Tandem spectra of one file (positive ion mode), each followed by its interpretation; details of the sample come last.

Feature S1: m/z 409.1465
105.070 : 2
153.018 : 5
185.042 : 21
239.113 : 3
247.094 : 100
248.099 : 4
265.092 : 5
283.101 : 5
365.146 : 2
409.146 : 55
Fragments: 265.092 C10H17O8+, 247.094 C12H16NaO4+, 185.042 C6H10NaO5+. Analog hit: 3-[4-methoxy-2-[(2S,3R,4S,5S,6R)-3,4,5-trihydroxy-6-(hydroxymethyl)oxan-2-yl]oxyphenyl]propanoic acid | COc1ccc(CCC(=O)O)c(OC2OC(CO)C(O)C(O)C2O)c1 | [M+Na]+ | delta +28.0313 | +C2H4. So [M+Na]+ of C18H26O9. Treat the relationship as a lead only. CE 27.5.

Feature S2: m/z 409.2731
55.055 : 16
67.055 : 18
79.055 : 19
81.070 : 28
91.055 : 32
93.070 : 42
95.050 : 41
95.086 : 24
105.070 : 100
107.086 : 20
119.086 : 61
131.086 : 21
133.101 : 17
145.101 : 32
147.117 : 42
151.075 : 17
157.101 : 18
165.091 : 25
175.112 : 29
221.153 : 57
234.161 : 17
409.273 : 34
Assigned ions: 221.153 C14H21O2+, 119.086 C9H11+, 105.070 C8H9+. The ion is C27H37O3+. (p = 0.99). CE 27.5.

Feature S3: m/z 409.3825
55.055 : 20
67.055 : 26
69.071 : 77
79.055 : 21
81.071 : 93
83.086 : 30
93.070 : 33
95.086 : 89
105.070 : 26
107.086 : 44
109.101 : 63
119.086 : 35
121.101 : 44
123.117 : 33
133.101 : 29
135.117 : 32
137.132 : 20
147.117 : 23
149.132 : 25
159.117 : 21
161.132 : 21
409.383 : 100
Fragment formulas: 109.101 C8H13+, 95.086 C7H11+, 81.071 C6H9+, 69.071 C5H9+. The ion is C30H49+. (p = 1.00). CE 27.5.

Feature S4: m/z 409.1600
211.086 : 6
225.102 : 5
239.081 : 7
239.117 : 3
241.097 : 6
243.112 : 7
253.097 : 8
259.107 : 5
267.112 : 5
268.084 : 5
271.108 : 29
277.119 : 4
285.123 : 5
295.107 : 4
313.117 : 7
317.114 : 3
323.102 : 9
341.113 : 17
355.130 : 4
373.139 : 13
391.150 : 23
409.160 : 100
Assigned ions: 391.150 C19H23N2O7+, 341.113 C18H17N2O5+, 271.108 C15H15N2O3+. Best ion formula, uncertain: C19H25N2O8+. (p = 0.81). CE 27.5.

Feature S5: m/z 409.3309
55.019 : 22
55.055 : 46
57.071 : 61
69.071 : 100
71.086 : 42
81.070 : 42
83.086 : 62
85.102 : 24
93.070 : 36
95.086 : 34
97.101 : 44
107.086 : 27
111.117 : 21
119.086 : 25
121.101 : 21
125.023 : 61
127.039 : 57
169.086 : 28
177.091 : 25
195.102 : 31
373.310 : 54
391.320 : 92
Fragment formulas: 391.320 C25H43O3+, 127.039 C6H7O3+, 125.023 C6H5O3+, 83.086 C6H11+, 69.071 C5H9+, 57.071 C4H9+. The ion is C25H45O4+. (p = 0.98). CE 27.5.
Candidates for C25H44O4 [M+H]+, with the chance of each: CCC(C)CC(C)CC(C)CC(C)C=C(C)C=C(C)CC(C)C(C(=O)O)C(=O)O 0.05 | 3-prop-2-enoxycarbonylhenicos-5-enoic acid, C=CCOC(=O)C(CC=CCCCCCCCCCCCCCCC)CC(=O)O 0.05 | none of these 0.90

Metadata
Study organism: Kadsura longipedunculata
Instrument: Q Exactive
Study: Reference metabolome of Kadsura longipedunculata, several tissues, redundant spectra removed
